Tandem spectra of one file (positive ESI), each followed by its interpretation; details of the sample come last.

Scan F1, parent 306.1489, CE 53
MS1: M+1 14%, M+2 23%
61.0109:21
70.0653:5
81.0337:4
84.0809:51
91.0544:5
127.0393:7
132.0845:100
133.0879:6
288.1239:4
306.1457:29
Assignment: Ion formula probably C12H24N3O4S+. Retention 6.5 min.
Annotated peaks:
- 306.1457 C12H24N3O4S+ precursor
- 132.0845 C6H14NS+
- 127.0393 C6H7O3+
- 91.0544 C7H7+
- 84.0809 C5H10N+
- 70.0653 C4H8N+
- 61.0109 C2H5S+

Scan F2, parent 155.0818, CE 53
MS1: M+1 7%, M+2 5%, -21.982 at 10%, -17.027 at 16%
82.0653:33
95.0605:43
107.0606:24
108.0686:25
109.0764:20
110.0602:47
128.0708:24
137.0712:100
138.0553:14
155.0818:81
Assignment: C7H11N2O2+; most likely C7H10N2O2 as [M+H]+. No structure assigned. Retention 6.5 min.
Annotated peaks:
- 155.0818 C7H11N2O2+ precursor
- 138.0553 C7H8NO2+
- 137.0712 C7H9N2O+
- 128.0708 C6H10NO2+
- 110.0602 C6H8NO+
- 109.0764 C6H9N2+
- 108.0686 C6H8N2+•
- 107.0606 C6H7N2+
- 95.0605 C5H7N2+
- 82.0653 C5H8N+

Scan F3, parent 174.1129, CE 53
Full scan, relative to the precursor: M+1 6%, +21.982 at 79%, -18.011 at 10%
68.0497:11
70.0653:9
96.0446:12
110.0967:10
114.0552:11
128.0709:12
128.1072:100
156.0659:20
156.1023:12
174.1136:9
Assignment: C8H16NO3+; most likely C8H15NO3 as [M+H]+. No structure assigned. Likely class: Carboxylic acids and derivatives. Retention 6.5 min.
Annotated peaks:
- 174.1136 C8H16NO3+ precursor
- 156.1023 C8H14NO2+
- 128.1072 C7H14NO+
- 128.0709 C6H10NO2+
- 114.0552 C5H8NO2+
- 110.0967 C7H12N+
- 96.0446 C5H6NO+
- 70.0653 C4H8N+
- 68.0497 C4H6N+

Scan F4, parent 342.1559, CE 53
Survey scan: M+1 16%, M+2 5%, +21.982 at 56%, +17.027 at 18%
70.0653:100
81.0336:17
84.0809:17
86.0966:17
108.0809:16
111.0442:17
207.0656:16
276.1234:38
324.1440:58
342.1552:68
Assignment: C16H24NO7+; most likely C16H23NO7 as [M+H]+. No structure assigned. Retention 6.5 min.
Annotated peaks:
- 342.1552 C16H24NO7+ precursor
- 324.1440 C16H22NO6+
- 276.1234 C15H18NO4+
- 207.0656 C11H11O4+
- 111.0442 C6H7O2+
- 108.0809 C7H10N+
- 86.0966 C5H12N+
- 84.0809 C5H10N+
- 81.0336 C5H5O+
- 70.0653 C4H8N+

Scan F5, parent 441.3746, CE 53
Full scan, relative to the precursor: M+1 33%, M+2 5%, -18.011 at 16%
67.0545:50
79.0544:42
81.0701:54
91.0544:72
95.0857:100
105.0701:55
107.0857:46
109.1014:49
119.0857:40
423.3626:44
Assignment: Formula only (level 4): ion C30H49O2+; adduct uncertain. Retention 6.6 min.
Annotated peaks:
- 423.3626 C30H47O+
- 119.0857 C9H11+
- 109.1014 C8H13+
- 107.0857 C8H11+
- 105.0701 C8H9+
- 95.0857 C7H11+
- 91.0544 C7H7+
- 81.0701 C6H9+
- 79.0544 C6H7+
- 67.0545 C5H7+

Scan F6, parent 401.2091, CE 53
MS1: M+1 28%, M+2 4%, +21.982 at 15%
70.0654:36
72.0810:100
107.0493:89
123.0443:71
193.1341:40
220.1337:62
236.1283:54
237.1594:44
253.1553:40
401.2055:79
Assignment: C22H29N2O5+; most likely C22H28N2O5 as [M+H]+. No structure assigned. Likely class: Phenols. Retention 6.6 min.
Structure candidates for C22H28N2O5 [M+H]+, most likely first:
- O=C(CCc1ccc(O)cc1)NCCCCNC(=O)CCc1ccc(O)c(O)c1 (in silico): 0.22
- other: 0.78
Annotated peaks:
- 401.2055 C22H29N2O5+ precursor
- 253.1553 C13H21N2O3+
- 237.1594 C13H21N2O2+
- 236.1283 C13H18NO3+
- 220.1337 C13H18NO2+
- 193.1341 C11H17N2O+
- 123.0443 C7H7O2+
- 107.0493 C7H7O+
- 72.0810 C4H10N+
- 70.0654 C4H8N+

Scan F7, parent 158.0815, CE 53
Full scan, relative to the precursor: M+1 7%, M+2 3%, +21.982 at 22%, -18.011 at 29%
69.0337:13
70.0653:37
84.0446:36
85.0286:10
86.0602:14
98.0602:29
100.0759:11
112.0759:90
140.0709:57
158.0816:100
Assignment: C7H12NO3+; most likely C7H11NO3 as [M+H]+. No structure assigned. Retention 6.6 min.
Structure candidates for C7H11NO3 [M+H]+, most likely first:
- N-acetylproline, CC(=O)N1CCCC1C(=O)O: 0.17
- 4-amino-5-oxohept-6-enoic acid, C=CC(=O)C(N)CCC(=O)O: 0.09
- 2-amino-5-oxohept-6-enoic acid, C=CC(=O)CCC(N)C(=O)O: 0.08
- other: 0.66
Annotated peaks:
- 158.0816 C7H12NO3+ precursor
- 140.0709 C7H10NO2+
- 112.0759 C6H10NO+
- 100.0759 C5H10NO+
- 98.0602 C5H8NO+
- 86.0602 C4H8NO+
- 85.0286 C4H5O2+
- 84.0446 C4H6NO+
- 70.0653 C4H8N+
- 69.0337 C4H5O+

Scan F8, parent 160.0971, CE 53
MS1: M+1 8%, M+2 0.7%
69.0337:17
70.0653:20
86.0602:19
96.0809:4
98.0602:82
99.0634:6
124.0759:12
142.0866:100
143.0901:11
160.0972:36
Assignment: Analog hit: N-methyldeoxynojirimycin | CN1CC(O)C(O)C(O)C1CO | [M+H]+ | delta -18.0106 | -H2O. That gives C7H14NO3+. The link is tentative. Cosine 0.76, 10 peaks. Retention 6.6 min.
Annotated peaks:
- 160.0972 C7H14NO3+ precursor
- 142.0866 C7H12NO2+
- 124.0759 C7H10NO+
- 98.0602 C5H8NO+
- 96.0809 C6H10N+
- 86.0602 C4H8NO+
- 70.0653 C4H8N+
- 69.0337 C4H5O+

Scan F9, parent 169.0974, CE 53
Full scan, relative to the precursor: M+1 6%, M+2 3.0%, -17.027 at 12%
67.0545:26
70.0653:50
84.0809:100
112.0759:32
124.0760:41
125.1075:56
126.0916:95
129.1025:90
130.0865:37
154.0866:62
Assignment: C8H13N2O2+; most likely C8H12N2O2 as [M+H]+. No structure assigned. Retention 6.6 min.
Structure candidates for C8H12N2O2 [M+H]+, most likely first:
- Hexamethylene diisocyanate, O=C=NCCCCCCN=C=O: 0.12
- other: 0.88
Annotated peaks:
- 130.0865 C6H12NO2+
- 126.0916 C7H12NO+
- 125.1075 C7H13N2+
- 124.0760 C7H10NO+
- 112.0759 C6H10NO+
- 84.0809 C5H10N+
- 70.0653 C4H8N+
- 67.0545 C5H7+

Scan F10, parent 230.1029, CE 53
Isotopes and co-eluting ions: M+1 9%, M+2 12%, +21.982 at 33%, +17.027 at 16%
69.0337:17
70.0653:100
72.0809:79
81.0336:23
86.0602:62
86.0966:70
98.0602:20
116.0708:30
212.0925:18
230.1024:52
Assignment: The ion is C10H16NO5+. Retention 6.6 min.
Annotated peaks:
- 230.1024 C10H16NO5+ precursor
- 212.0925 C10H14NO4+
- 116.0708 C5H10NO2+
- 98.0602 C5H8NO+
- 86.0966 C5H12N+
- 86.0602 C4H8NO+
- 81.0336 C5H5O+
- 72.0809 C4H10N+
- 70.0653 C4H8N+
- 69.0337 C4H5O+

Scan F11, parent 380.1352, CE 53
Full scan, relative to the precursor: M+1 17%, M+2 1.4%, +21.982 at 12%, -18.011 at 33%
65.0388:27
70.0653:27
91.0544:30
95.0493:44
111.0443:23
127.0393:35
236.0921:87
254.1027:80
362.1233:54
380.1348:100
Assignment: Ion formula probably C18H22NO8+. Retention 6.6 min.
Annotated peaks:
- 380.1348 C18H22NO8+ precursor
- 362.1233 C18H20NO7+
- 254.1027 C12H16NO5+
- 236.0921 C12H14NO4+
- 127.0393 C6H7O3+
- 111.0443 C6H7O2+
- 95.0493 C6H7O+
- 91.0544 C7H7+
- 70.0653 C4H8N+
- 65.0388 C5H5+

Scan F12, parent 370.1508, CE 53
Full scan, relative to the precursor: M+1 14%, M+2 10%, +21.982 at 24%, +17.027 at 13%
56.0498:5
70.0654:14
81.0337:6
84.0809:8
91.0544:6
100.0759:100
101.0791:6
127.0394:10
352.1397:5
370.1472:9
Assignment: Level 4: C17H24NO8+. Retention 6.6 min.
Annotated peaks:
- 370.1472 C17H24NO8+ precursor
- 352.1397 C17H22NO7+
- 127.0394 C6H7O3+
- 100.0759 C5H10NO+
- 91.0544 C7H7+
- 84.0809 C5H10N+
- 81.0337 C5H5O+
- 70.0654 C4H8N+
- 56.0498 C3H6N+

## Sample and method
Organism listed for the study: Mus musculus
MS platform: Thermo Q Exactive Orbitrap
This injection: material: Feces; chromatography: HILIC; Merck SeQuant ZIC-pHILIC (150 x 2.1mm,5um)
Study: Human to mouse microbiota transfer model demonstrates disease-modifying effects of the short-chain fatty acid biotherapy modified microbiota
